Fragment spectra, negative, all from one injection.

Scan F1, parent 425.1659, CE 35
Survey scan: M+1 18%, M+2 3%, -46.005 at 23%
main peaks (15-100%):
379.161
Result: Composition C17H29O12-; not identified further. (p = 0.94). Retention 2144 s.
Peaks: 379.161: C16H27O10- (CH2O2 lost)

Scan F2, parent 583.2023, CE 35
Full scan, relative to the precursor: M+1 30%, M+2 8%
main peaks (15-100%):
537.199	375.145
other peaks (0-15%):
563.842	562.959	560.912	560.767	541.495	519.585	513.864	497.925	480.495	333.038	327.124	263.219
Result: Composition C27H35O14-; not identified further. (p = 1.00). Retention 2250 s.
Peaks: 327.124: C19H19O5- | 375.145: C20H23O7- | 537.199: C26H33O12- (CH2O2 lost)

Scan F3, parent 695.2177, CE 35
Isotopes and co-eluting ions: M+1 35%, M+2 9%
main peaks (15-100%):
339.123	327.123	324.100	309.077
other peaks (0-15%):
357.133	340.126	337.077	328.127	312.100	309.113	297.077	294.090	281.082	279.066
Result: Ion C32H39O17-, likely [M-H]- of C32H40O17; structure open. (p = 0.96). Retention 2356 s.
Peaks: 279.066: C17H11O4- | 281.082: C17H13O4- | 297.077: C17H13O5- | 309.077: C18H13O5- | 309.113: C19H17O4- | 324.100: C19H16O5-• | 327.123: C19H19O5- | 337.077: C12H17O11- | 339.123: C20H19O5-

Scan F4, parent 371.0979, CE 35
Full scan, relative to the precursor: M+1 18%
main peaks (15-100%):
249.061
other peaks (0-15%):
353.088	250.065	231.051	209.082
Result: Composition C16H19O10-; not identified further. (p = 0.99). Retention 2463 s.
Peaks: 209.082: C11H13O4- (C5H6O6 lost) | 231.051: C9H11O7- (C7H8O3 lost) | 249.061: C9H13O8- (C7H6O2 lost)

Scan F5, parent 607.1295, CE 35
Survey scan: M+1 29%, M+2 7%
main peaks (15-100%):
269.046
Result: Composition C27H27O16-; not identified further. (p = 0.93). Retention 2536 s.
Peaks: 269.046: C15H9O5-
Candidates for C27H28O16 [M-H]-, with the chance of each: Apigenin 7-glucuronosyl-glucoside, O=C(O)C1OC(OCC2OC(Oc3cc(O)c4c(=O)cc(-c5ccc(O)cc5)oc4c3)C(O)C(O)C2O)C(O)C(O)C1O (17%) | O=C(OC1OC(CO)C(O)C(O)C1O)C1OC(Oc2cc(O)c3c(=O)cc(-c4ccc(O)cc4)oc3c2)C(O)C(O)C1O (4%) | something else (79%)

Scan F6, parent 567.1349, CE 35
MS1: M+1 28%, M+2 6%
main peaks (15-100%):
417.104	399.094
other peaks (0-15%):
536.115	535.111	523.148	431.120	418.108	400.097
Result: Ion C25H27O15-, likely [M-H]- of C25H28O15; structure open. (p = 0.93). Retention 2653 s.
Peaks: 399.094: C17H19O11- (C8H8O4 lost) | 417.104: C17H21O12- (C8H6O3 lost) | 431.120: C18H23O12- (C7H4O3 lost) | 535.111: C24H23O14- (CH4O lost)
Candidates for C25H28O15 [M-H]-, with the chance of each: COc1cc(C(=O)OCC2(O)COC(OC3C(Oc4ccc(O)c(C(=O)O)c4)OCC(O)C3O)C2O)ccc1O (15%) | something else (85%)

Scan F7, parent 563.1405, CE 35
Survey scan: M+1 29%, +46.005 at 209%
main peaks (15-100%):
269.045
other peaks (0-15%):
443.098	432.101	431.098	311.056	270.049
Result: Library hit: Apiin; C26H28O14; [M-H]-; o1c(-c2ccc(O)cc2)cc(=O)c2c(O)cc(OC3OC(CO)C(O)C(O)C3OC3OCC(O)(CO)C3O)cc12. The isomer Ambocin (O=c1c(-c2ccc(O)cc2)coc2cc(OC3OC(COC4OCC(O)(CO)C4O)C(O)C(O)C3O)cc(O)c12) fits about as well. (Phenylpropanoids and polyketides / Flavonoids). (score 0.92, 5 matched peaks). Retention 2728 s.
Peaks: 269.045: C15H9O5- | 311.056: C17H11O6- | 431.098: C21H19O10- (C5H8O4 lost) | 443.098: C22H19O10- (C4H8O4 lost)

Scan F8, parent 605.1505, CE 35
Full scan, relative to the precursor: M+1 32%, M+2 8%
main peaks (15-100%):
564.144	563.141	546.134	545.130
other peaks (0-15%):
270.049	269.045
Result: Composition C28H29O15-; not identified further. Likely class: Flavonoids. (p = 0.99). Retention 2838 s.
Peaks: 269.045: C15H9O5- | 545.130: C26H25O13- (C2H4O2 lost) | 563.141: C26H27O14- (C2H2O lost)

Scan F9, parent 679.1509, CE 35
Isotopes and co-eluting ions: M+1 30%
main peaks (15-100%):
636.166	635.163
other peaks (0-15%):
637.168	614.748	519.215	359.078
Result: Composition C30H31O18-; not identified further. (p = 0.97). Retention 2906 s.
Peaks: 635.163: C29H31O16- (CO2 lost)
Candidates for C30H32O18 [M-H]-, with the chance of each: Kaempferol 3-(6G-malonylneohesperidoside), CC1OC(OC2C(Oc3c(-c4ccc(O)cc4)oc4cc(O)cc(O)c4c3=O)OC(COC(=O)CC(=O)O)C(O)C2O)C(O)C(O)C1O (10%) | Luteolin 7-(6''-malonylneohesperidoside), CC1OC(OC2C(Oc3cc(O)c4c(=O)cc(-c5ccc(O)c(O)c5)oc4c3)OC(COC(=O)CC(=O)O)C(O)C2O)C(O)C(O)C1O (4%) | something else (86%)

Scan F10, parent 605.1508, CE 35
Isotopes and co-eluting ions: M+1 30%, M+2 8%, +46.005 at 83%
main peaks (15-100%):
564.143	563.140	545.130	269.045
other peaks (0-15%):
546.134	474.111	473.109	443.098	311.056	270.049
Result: Composition C28H29O15-; not identified further. (p = 1.00). Retention 2910 s.
Peaks: 269.045: C15H9O5- | 473.109: C23H21O11- (C5H8O4 lost) | 545.130: C26H25O13- (C2H4O2 lost) | 563.140: C26H27O14- (C2H2O lost)

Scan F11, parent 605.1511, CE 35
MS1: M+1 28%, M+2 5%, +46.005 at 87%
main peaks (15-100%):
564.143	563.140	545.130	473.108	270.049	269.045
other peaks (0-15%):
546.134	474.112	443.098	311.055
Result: Composition C28H29O15-; not identified further. (p = 1.00). Retention 2931 s.
Peaks: 269.045: C15H9O5- | 473.108: C23H21O11- (C5H8O4 lost) | 545.130: C26H25O13- (C2H4O2 lost) | 563.140: C26H27O14- (C2H2O lost)

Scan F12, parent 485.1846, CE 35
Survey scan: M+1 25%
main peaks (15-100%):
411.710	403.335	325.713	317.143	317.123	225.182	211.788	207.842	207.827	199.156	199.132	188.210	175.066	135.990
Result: Unassigned. Retention 3948 s.

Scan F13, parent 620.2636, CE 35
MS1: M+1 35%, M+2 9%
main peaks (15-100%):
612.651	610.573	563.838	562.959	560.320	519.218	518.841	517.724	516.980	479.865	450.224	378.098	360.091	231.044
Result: Not annotated. Retention 4161 s.

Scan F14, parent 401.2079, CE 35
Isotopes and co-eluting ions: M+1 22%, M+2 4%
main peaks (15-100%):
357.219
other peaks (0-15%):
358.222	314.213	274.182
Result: Ion C22H29N2O5-, likely [M-H]- of C22H30N2O5; structure open. (p = 0.99). Retention 4408 s.
Peaks: 357.219: C21H29N2O3- (CO2 lost)

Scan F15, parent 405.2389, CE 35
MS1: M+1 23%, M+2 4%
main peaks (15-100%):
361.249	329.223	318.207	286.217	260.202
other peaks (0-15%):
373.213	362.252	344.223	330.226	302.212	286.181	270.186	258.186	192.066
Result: Composition C22H33N2O5-; not identified further. (p = 0.98). Retention 4444 s.
Peaks: 192.066: C10H10NO3- | 258.186: C17H24NO- (C5H9NO4 lost) | 260.202: C17H26NO- (C5H7NO4 lost) | 270.186: C18H24NO- (C4H9NO4 lost) | 286.181: C18H24NO2- (C4H9NO3 lost) | 286.217: C19H28NO- (C3H5NO4 lost) | 302.212: C19H28NO2- (C3H5NO3 lost) | 318.207: C19H28NO3- (C3H5NO2 lost) | 329.223: C20H29N2O2- (C2H4O3 lost) | 344.223: C21H30NO3- (CH3NO2 lost) | 361.249: C21H33N2O3- (CO2 lost) | 373.213: C21H29N2O4- (CH4O lost)

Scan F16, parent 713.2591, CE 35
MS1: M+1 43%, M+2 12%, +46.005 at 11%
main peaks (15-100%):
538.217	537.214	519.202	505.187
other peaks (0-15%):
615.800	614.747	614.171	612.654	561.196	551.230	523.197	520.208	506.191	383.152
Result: Ion C40H41O12-, likely [M-H]- of C40H42O12; structure open. (p = 0.91). Retention 4592 s.
Peaks: 505.187: C29H29O8- | 519.202: C30H31O8- (C10H10O4 lost) | 523.197: C29H31O9- (C11H10O3 lost) | 537.214: C30H33O9- (C10H8O3 lost) | 551.230: C31H35O9- (C9H6O3 lost) | 561.196: C28H33O12- (C12H8 lost)
Candidates for C40H42O12 [M-H]-, with the chance of each: COc1cc(C=CC(=O)OCC(Cc2ccc(O)c(OC)c2)C(COC(=O)C=Cc2ccc(O)c(OC)c2)Cc2ccc(O)c(OC)c2)ccc1O (47%) | COc1ccc(C=CC(=O)OCC(Cc2ccc(O)c(OC)c2)C(COC(=O)C=Cc2ccc(O)c(OC)c2)Cc2ccc(O)c(OC)c2)cc1O (4%) | something else (49%)

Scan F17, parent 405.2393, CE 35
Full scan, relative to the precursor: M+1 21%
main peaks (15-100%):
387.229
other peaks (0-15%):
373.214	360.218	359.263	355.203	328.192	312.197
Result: Composition C22H33N2O5-; not identified further. (p = 0.99). Retention 4607 s.
Peaks: 312.197: C20H26NO2- (C2H7NO3 lost) | 355.203: C21H27N2O3- (CH6O2 lost) | 387.229: C22H31N2O4- (H2O lost)

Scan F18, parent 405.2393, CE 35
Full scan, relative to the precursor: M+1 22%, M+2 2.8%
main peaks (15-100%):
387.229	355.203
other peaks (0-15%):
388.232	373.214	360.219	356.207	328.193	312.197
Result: Composition C22H33N2O5-; not identified further. (p = 0.99). Retention 4629 s.
Peaks: 312.197: C20H26NO2- (C2H7NO3 lost) | 355.203: C21H27N2O3- (CH6O2 lost) | 360.219: C21H30NO4- (CH3NO lost) | 373.214: C21H29N2O4- (CH4O lost) | 387.229: C22H31N2O4- (H2O lost)

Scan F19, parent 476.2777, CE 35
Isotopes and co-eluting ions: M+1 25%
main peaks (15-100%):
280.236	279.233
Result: Ion C23H43NO7P-, likely [M-H]- of C23H44NO7P; structure open. Likely class: Glycerophospholipids. (p = 0.98). Retention 4698 s.
Peaks: 279.233: C18H31O2- (C5H12NO5P lost)

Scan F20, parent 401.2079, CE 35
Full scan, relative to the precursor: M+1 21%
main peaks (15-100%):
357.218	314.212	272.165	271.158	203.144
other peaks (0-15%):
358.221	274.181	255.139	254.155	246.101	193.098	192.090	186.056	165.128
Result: Ion C22H29N2O5-, likely [M-H]- of C22H30N2O5; structure open. (p = 1.00). Retention 4722 s.
Peaks: 165.128: C11H17O- | 186.056: C11H8NO2- | 192.090: C10H12N2O2-• | 193.098: C10H13N2O2- | 203.144: C14H19O- (C8H10N2O4 lost) | 254.155: C17H20NO- (C5H9NO4 lost) | 255.139: C17H19O2- (C5H10N2O3 lost) | 271.158: C17H21NO2-• | 272.165: C17H22NO2- (C5H7NO3 lost) | 274.181: C17H24NO2- (C5H5NO3 lost) | 314.212: C20H28NO2- (C2HNO3 lost) | 357.218: C21H29N2O3- (CO2 lost)

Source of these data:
Listed for the study as a whole: Petroselinum crispum, blank sample
Mass spectrometer: LTQ-FT (Thermo Fisher Scientific)
Sample: organism: Petroselinum crispum; cultivar: Paramount; tissue: root; treatment: cultivation shelf grown
Data set: LC-MS analysis of parsley
Repository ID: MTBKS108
